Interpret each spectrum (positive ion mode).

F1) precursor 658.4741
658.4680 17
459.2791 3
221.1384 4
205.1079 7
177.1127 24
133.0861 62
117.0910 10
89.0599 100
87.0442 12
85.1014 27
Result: Ion C32H68NO12+, likely [M+NH4]+ of C32H64O12; structure open. Observed at 650 s.
Fragment ions: 658.4680 C32H68NO12+ (precursor) | 205.1079 C9H17O5+ | 177.1127 C8H17O4+ | 133.0861 C6H13O3+ | 117.0910 C6H13O2+ | 89.0599 C4H9O2+ | 87.0442 C4H7O2+ | 85.1014 C6H13+
Structure candidates for C32H64O12 [M+NH4]+, most likely first: CCCCCCCCCCCC(=O)OCCOCCOCCOCCOCCOCCOCCOCCOCCOCCO: 0.06 | CCCCCCCCCCOCCOCCOCCOCCOCCOCCOCCOCCOCCOCCOC(C)=O: 0.05 | CCCCCCCCCCCCOCCOCCOCCOCCOCCOCCOCCOCCOCCOCC(=O)O: 0.04 | CCCCCCCCCCCOCCOCCOCCOCCOCCOCCOCCOCCOCCOCCC(=O)O (in silico): 0.03 | something else: 0.82

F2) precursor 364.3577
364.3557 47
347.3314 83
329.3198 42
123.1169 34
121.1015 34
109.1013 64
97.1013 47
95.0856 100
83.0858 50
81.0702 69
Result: Composition C24H46NO+; not identified further. Observed at 650 s.
Fragment ions: 364.3557 C24H46NO+ (precursor) | 347.3314 C24H43O+ (loss of NH3) | 329.3198 C24H41+ (loss of H2O + NH3) | 123.1169 C9H15+ | 121.1015 C9H13+ | 109.1013 C8H13+ | 97.1013 C7H13+ | 95.0856 C7H11+ | 83.0858 C6H11+ | 81.0702 C6H9+

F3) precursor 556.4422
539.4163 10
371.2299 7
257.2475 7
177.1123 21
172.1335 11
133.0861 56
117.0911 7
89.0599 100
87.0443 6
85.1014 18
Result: Composition C28H62NO9+; not identified further. Observed at 651 s.
Fragment ions: 539.4163 C28H59O9+ (loss of NH3) | 371.2299 C16H35O9+ | 257.2475 C16H33O2+ | 177.1123 C8H17O4+ | 172.1335 C9H18NO2+ | 133.0861 C6H13O3+ | 117.0911 C6H13O2+ | 89.0599 C4H9O2+ | 87.0443 C4H7O2+ | 85.1014 C6H13+

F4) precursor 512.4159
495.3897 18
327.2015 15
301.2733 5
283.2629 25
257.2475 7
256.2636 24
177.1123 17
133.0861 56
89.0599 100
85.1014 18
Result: Composition C26H58NO8+; not identified further. Observed at 651 s.
Fragment ions: 495.3897 C26H55O8+ (loss of NH3) | 327.2015 C14H31O8+ | 257.2475 C16H33O2+ | 256.2636 C16H34NO+ | 177.1123 C8H17O4+ | 133.0861 C6H13O3+ | 89.0599 C4H9O2+ | 85.1014 C6H13+

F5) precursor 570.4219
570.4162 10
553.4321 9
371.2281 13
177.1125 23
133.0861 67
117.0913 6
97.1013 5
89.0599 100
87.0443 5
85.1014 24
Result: Ion C28H60NO10+, likely [M+NH4]+ of C28H56O10; structure open. Observed at 652 s.
Fragment ions: 570.4162 C28H60NO10+ (precursor) | 371.2281 C16H35O9+ | 177.1125 C8H17O4+ | 133.0861 C6H13O3+ | 117.0913 C6H13O2+ | 97.1013 C7H13+ | 89.0599 C4H9O2+ | 87.0443 C4H7O2+ | 85.1014 C6H13+

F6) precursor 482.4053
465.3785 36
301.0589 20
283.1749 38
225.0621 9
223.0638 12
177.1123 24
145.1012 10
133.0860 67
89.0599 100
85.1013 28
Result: Ion C25H56NO7+, likely [M+NH4]+ of C25H52O7; structure open. Observed at 652 s.
Fragment ions: 465.3785 C25H53O7+ (loss of NH3) | 283.1749 C12H27O7+ | 145.1012 C11H13+ | 85.1013 C6H13+
Structure candidates for C25H52O7 [M+NH4]+, most likely first: CCCCCCCCCCCCCOCCOCCOCCOCCOCCOCCO: 0.30 | CC(C)CCCCCCCCCCOCCOCCOCCOCCOCCOCCO: 0.09 | something else: 0.61

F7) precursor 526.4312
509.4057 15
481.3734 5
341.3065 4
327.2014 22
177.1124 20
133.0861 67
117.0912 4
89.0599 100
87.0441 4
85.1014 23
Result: Ion C27H60NO8+, likely [M+NH4]+ of C27H56O8; structure open. Observed at 652 s.
Fragment ions: 509.4057 C27H57O8+ (loss of NH3) | 481.3734 C25H53O8+ (loss of C2H7N) | 327.2014 C14H31O8+ | 117.0912 C6H13O2+ | 87.0441 C4H7O2+ | 85.1014 C6H13+
Structure candidates for C27H56O8 [M+NH4]+, most likely first: CCCCCCCCCCCCCOCCOCCOCCOCCOCCOCCOCCO: 0.19 | CCCCCCCCCCCC(C)OCCOCCOCCOCCOCCOCCOCCO (in silico): 0.10 | something else: 0.71

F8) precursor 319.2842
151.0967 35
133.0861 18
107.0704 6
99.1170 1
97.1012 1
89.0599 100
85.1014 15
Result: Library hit: Triethylene Glycol Monododecyl Ether; C18H38O4; [M+H]+; CCCCCCCCCCCCOCCOCCOCCO. The spectrum does not place double bonds or branches. Observed at 655 s.
Fragment ions: 151.0967 C6H15O4+ | 107.0704 C4H11O3+ | 99.1170 C7H15+ | 97.1012 C7H13+ | 85.1014 C6H13+

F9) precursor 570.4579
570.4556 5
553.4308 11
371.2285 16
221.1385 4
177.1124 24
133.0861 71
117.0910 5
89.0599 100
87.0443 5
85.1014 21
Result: Level 3: related to the [M+NH4]+ ion of Polidocanol, CCCCCCCCCCCCOCCOCCOCCOCCOCCOCCOCCOCCOCCO, with -CH2O (-30.0106 Da). So [M+NH4]+ of C29H60O9. The scaffold is a hypothesis. Observed at 656 s.
Fragment ions: 570.4556 C29H64NO9+ (precursor) | 553.4308 C29H61O9+ (loss of NH3) | 371.2285 C16H35O9+ | 221.1385 C10H21O5+ | 177.1124 C8H17O4+ | 133.0861 C6H13O3+ | 117.0910 C6H13O2+ | 89.0599 C4H9O2+ | 87.0443 C4H7O2+ | 85.1014 C6H13+

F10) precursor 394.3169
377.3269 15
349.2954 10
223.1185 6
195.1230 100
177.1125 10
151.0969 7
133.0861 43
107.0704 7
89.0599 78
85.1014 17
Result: Ion C20H44NO6+, likely [M+NH4]+ of C20H40O6; structure open. Observed at 657 s.
Fragment ions: 349.2954 C19H41O5+ (loss of CH3NO) | 223.1185 C9H19O6+ | 195.1230 C8H19O5+ | 177.1125 C8H17O4+ | 151.0969 C6H15O4+ | 133.0861 C6H13O3+ | 107.0704 C4H11O3+ | 89.0599 C4H9O2+ | 85.1014 C6H13+
Structure candidates for C20H40O6 [M+NH4]+, most likely first: CCCCCCCCCCCOCCOCCOCCOCCOC=O (in silico): 0.11 | CCCCCCCCC=COCCOCCOCCOCCOCCO (in silico): 0.03 | something else: 0.86

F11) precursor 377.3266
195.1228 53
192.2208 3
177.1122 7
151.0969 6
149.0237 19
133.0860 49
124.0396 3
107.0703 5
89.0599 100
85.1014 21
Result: Ion C21H45O5+, likely [M+H]+ of C21H44O5; structure open. Likely class: Organooxygen compounds. Observed at 659 s.
Fragment ions: 195.1228 C8H19O5+ | 151.0969 C6H15O4+ | 107.0703 C4H11O3+ | 85.1014 C6H13+
Structure candidates for C21H44O5 [M+H]+, most likely first: 2-[2-[2-(2-tridecoxyethoxy)ethoxy]ethoxy]ethanol, CCCCCCCCCCCCCOCCOCCOCCOCCO: 0.43 | 2-[2-[2-[2-(11-methyldodecoxy)ethoxy]ethoxy]ethoxy]ethanol, CC(C)CCCCCCCCCCOCCOCCOCCOCCO: 0.05 | something else: 0.52

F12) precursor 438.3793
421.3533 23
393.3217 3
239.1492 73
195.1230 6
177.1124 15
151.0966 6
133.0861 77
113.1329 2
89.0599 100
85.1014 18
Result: Ion C23H52NO6+, likely [M+NH4]+ of C23H48O6; structure open. Observed at 659 s.
Fragment ions: 421.3533 C23H49O6+ (loss of NH3) | 239.1492 C10H23O6+ | 195.1230 C8H19O5+ | 151.0966 C6H15O4+ | 85.1014 C6H13+
Structure candidates for C23H48O6 [M+NH4]+, most likely first: 2-[2-[2-[2-(2-tridecoxyethoxy)ethoxy]ethoxy]ethoxy]ethanol, CCCCCCCCCCCCCOCCOCCOCCOCCOCCO: 0.30 | something else: 0.70

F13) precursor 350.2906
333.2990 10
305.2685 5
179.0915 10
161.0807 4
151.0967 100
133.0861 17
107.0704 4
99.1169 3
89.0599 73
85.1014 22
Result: Ion C18H40NO5+, likely [M+NH4]+ of C18H36O5; structure open. Observed at 660 s.
Fragment ions: 305.2685 C17H37O4+ (loss of CH3NO) | 179.0915 C7H15O5+ | 151.0967 C6H15O4+ | 107.0704 C4H11O3+ | 85.1014 C6H13+
Structure candidates for C18H36O5 [M+NH4]+, most likely first: CCCCCCCCCCCOCCOCCOCCOC=O (in silico): 0.15 | something else: 0.85

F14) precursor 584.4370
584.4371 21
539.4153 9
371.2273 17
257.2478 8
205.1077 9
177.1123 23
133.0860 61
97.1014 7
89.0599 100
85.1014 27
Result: Level 3: related to the [M+NH4]+ ion of Polidocanol, CCCCCCCCCCCCOCCOCCOCCOCCOCCOCCOCCOCCOCCO, with -CH4 (-16.0313 Da). That gives C29H58O10 ([M+NH4]+). The link is tentative. Observed at 663 s.
Fragment ions: 584.4371 C29H62NO10+ (precursor) | 371.2273 C16H35O9+ | 257.2478 C16H33O2+ | 205.1077 C9H17O5+ | 177.1123 C8H17O4+ | 133.0860 C6H13O3+ | 97.1014 C7H13+ | 89.0599 C4H9O2+ | 85.1014 C6H13+

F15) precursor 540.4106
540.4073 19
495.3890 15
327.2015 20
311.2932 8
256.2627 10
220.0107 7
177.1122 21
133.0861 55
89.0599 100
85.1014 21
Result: Ion C27H58NO9+, likely [M+NH4]+ of C27H54O9; structure open. Likely class: Carboxylic acids and derivatives. Observed at 664 s.
Fragment ions: 540.4073 C27H58NO9+ (precursor) | 495.3890 C26H55O8+ (loss of CH3NO) | 327.2015 C14H31O8+ | 256.2627 C16H34NO+ | 177.1122 C8H17O4+ | 133.0861 C6H13O3+ | 89.0599 C4H9O2+ | 85.1014 C6H13+

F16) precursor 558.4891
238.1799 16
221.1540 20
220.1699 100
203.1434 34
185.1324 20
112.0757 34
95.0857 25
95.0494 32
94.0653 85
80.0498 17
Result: Ion formula probably C36H64NO3+. Observed at 665 s.
Fragment ions: 238.1799 C14H24NO2+ | 221.1540 C14H21O2+ | 220.1699 C14H22NO+ | 203.1434 C14H19O+ | 185.1324 C14H17+ | 112.0757 C6H10NO+ | 95.0857 C7H11+ | 95.0494 C6H7O+ | 94.0653 C6H8N+ | 80.0498 C5H6N+

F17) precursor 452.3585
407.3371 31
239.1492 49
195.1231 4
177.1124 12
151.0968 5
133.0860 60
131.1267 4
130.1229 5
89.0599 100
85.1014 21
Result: Ion C23H50NO7+, likely [M+NH4]+ of C23H46O7; structure open. Likely class: Carboxylic acids and derivatives. Observed at 666 s.
Fragment ions: 407.3371 C22H47O6+ (loss of CH3NO) | 239.1492 C10H23O6+ | 195.1231 C8H19O5+ | 177.1124 C8H17O4+ | 151.0968 C6H15O4+ | 133.0860 C6H13O3+ | 89.0599 C4H9O2+ | 85.1014 C6H13+
Structure candidates for C23H46O7 [M+NH4]+, most likely first: C=CCCCCCCCCCOCCOCCOCCOCCOCCOCCO: 0.08 | CCCCCCCCCCCCOCCOCCOCCOCCOCCOC=O (in silico): 0.08 | something else: 0.84

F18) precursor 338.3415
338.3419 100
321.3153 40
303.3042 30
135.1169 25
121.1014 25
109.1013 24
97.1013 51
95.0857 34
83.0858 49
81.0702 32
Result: Composition C22H44NO+; not identified further. Likely class: Fatty Acyls. Observed at 670 s.
Fragment ions: 338.3419 C22H44NO+ (precursor) | 321.3153 C22H41O+ (loss of NH3) | 303.3042 C22H39+ (loss of H2O + NH3) | 135.1169 C10H15+ | 121.1014 C9H13+ | 109.1013 C8H13+ | 97.1013 C7H13+ | 95.0857 C7H11+ | 83.0858 C6H11+ | 81.0702 C6H9+

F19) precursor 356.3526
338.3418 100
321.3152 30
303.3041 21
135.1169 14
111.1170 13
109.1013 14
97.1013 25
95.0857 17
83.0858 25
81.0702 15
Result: Composition C22H46NO2+; not identified further. Observed at 671 s.
Fragment ions: 338.3418 C22H44NO+ (loss of H2O) | 321.3152 C22H41O+ (loss of H2O + NH3) | 303.3041 C22H39+ (loss of 2 H2O + NH3) | 135.1169 C10H15+ | 111.1170 C8H15+ | 109.1013 C8H13+ | 97.1013 C7H13+ | 95.0857 C7H11+ | 83.0858 C6H11+ | 81.0702 C6H9+

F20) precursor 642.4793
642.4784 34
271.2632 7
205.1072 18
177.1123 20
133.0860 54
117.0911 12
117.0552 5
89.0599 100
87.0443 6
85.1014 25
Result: Ion C32H68NO11+, likely [M+NH4]+ of C32H64O11; structure open. Observed at 673 s.
Fragment ions: 642.4784 C32H68NO11+ (precursor) | 271.2632 C17H35O2+ | 205.1072 C9H17O5+ | 177.1123 C8H17O4+ | 133.0860 C6H13O3+ | 117.0911 C6H13O2+ | 117.0552 C5H9O3+ | 89.0599 C4H9O2+ | 87.0443 C4H7O2+ | 85.1014 C6H13+

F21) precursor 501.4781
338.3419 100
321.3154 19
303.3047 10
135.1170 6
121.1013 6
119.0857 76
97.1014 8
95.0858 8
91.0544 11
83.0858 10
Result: Composition C33H61N2O+; not identified further. Observed at 674 s.
Fragment ions: 338.3419 C22H44NO+ | 321.3154 C22H41O+ | 303.3047 C22H39+ | 135.1170 C10H15+ | 121.1013 C9H13+ | 119.0857 C9H11+ | 97.1014 C7H13+ | 95.0858 C7H11+ | 91.0544 C7H7+ | 83.0858 C6H11+

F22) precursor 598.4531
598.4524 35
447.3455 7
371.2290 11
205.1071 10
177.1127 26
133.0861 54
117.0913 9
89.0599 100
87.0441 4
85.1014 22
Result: Ion C30H64NO10+, likely [M+NH4]+ of C30H60O10; structure open. Observed at 674 s.
Fragment ions: 598.4524 C30H64NO10+ (precursor) | 371.2290 C16H35O9+ | 205.1071 C9H17O5+ | 177.1127 C8H17O4+ | 133.0861 C6H13O3+ | 117.0913 C6H13O2+ | 89.0599 C4H9O2+ | 87.0441 C4H7O2+ | 85.1014 C6H13+
Structure candidates for C30H60O10 [M+NH4]+, most likely first: CCCCCCCCCCCCCC(=O)OCCOCCOCCOCCOCCOCCOCCOCCO: 0.22 | something else: 0.78

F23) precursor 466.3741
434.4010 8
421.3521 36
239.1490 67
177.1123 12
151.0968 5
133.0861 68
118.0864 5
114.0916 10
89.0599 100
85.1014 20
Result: Ion C24H52NO7+, likely [M+NH4]+ of C24H48O7; structure open. Observed at 677 s.
Fragment ions: 421.3521 C23H49O6+ (loss of CH3NO) | 239.1490 C10H23O6+ | 151.0968 C6H15O4+ | 85.1014 C6H13+

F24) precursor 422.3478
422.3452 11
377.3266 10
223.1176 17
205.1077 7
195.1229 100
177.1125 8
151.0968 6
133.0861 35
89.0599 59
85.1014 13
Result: Ion C22H48NO6+, likely [M+NH4]+ of C22H44O6; structure open. Likely class: Carboxylic acids and derivatives. Observed at 677 s.
Fragment ions: 422.3452 C22H48NO6+ (precursor) | 377.3266 C21H45O5+ (loss of CH3NO) | 223.1176 C9H19O6+ | 205.1077 C9H17O5+ | 195.1229 C8H19O5+ | 151.0968 C6H15O4+ | 85.1014 C6H13+
Structure candidates for C22H44O6 [M+NH4]+, most likely first: CCCCCCCCCCCCCOCCOCCOCCOCCOC=O (in silico): 0.12 | something else: 0.88

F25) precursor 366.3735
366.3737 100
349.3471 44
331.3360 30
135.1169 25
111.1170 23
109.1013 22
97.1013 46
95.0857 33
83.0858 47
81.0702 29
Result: Composition C24H48NO+; not identified further. Observed at 679 s.
Fragment ions: 366.3737 C24H48NO+ (precursor) | 349.3471 C24H45O+ (loss of NH3) | 331.3360 C24H43+ (loss of H2O + NH3) | 135.1169 C10H15+ | 111.1170 C8H15+ | 109.1013 C8H13+ | 97.1013 C7H13+ | 95.0857 C7H11+ | 83.0858 C6H11+ | 81.0702 C6H9+

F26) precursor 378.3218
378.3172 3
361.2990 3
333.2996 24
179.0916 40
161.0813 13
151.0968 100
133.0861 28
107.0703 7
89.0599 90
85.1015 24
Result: Ion C20H44NO5+, likely [M+NH4]+ of C20H40O5; structure open. Observed at 680 s.
Fragment ions: 333.2996 C19H41O4+ (loss of CH3NO) | 179.0916 C7H15O5+ | 161.0813 C7H13O4+ | 151.0968 C6H15O4+ | 107.0703 C4H11O3+ | 85.1015 C6H13+
Structure candidates for C20H40O5 [M+NH4]+, most likely first: CCCCCCCCCCCCCOCCOCCOCCOC=O (in silico): 0.18 | something else: 0.82

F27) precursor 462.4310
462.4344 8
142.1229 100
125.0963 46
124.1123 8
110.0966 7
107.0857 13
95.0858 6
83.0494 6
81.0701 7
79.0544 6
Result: Composition C30H56NO2+; not identified further. Observed at 680 s.
Fragment ions: 462.4344 C30H56NO2+ (precursor) | 142.1229 C8H16NO+ | 125.0963 C8H13O+ | 124.1123 C8H14N+ | 110.0966 C7H12N+ | 107.0857 C8H11+ | 95.0858 C7H11+ | 83.0494 C5H7O+ | 81.0701 C6H9+ | 79.0544 C6H7+

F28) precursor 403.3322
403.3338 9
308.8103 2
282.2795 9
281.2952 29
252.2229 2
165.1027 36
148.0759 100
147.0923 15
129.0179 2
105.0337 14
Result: Ion C25H43N2O2+, likely [M+H]+ of C25H42N2O2; structure open. Likely class: Benzene and substituted derivatives. Observed at 681 s.
Fragment ions: 403.3338 C25H43N2O2+ (precursor) | 282.2795 C18H36NO+ | 281.2952 C18H37N2+ | 165.1027 C9H13N2O+ | 148.0759 C9H10NO+ | 147.0923 C9H11N2+ | 105.0337 C7H5O+

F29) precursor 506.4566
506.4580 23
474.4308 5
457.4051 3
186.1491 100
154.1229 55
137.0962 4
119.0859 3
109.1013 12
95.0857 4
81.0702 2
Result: Ion C32H60NO3+, likely [M+H]+ of C32H59NO3; structure open. Observed at 687 s.
Fragment ions: 506.4580 C32H60NO3+ (precursor) | 474.4308 C31H56NO2+ (loss of CH4O) | 186.1491 C10H20NO2+ | 154.1229 C9H16NO+ | 137.0962 C9H13O+ | 109.1013 C8H13+ | 95.0857 C7H11+
Structure candidates for C32H59NO3 [M+H]+, most likely first: CCCCCCCCC=CCCCCCCCCCCCC(=O)NCC1(CC(=O)OC)CCCCC1 (in silico): 0.20 | something else: 0.80

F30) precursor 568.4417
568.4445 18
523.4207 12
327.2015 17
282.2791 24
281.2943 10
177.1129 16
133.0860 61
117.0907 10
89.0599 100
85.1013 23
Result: Composition C29H62NO9+; not identified further. Observed at 687 s.
Fragment ions: 568.4445 C29H62NO9+ (precursor) | 523.4207 C28H59O8+ (loss of CH3NO) | 327.2015 C14H31O8+ | 282.2791 C18H36NO+ | 177.1129 C8H17O4+ | 133.0860 C6H13O3+ | 117.0907 C6H13O2+ | 89.0599 C4H9O2+ | 85.1013 C6H13+

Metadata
Instrument: Q-Exactive
Study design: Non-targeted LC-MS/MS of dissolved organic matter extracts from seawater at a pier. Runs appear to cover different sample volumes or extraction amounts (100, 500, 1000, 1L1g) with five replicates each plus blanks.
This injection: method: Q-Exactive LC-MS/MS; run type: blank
Data set: DOM Scripps Pier - 02162016
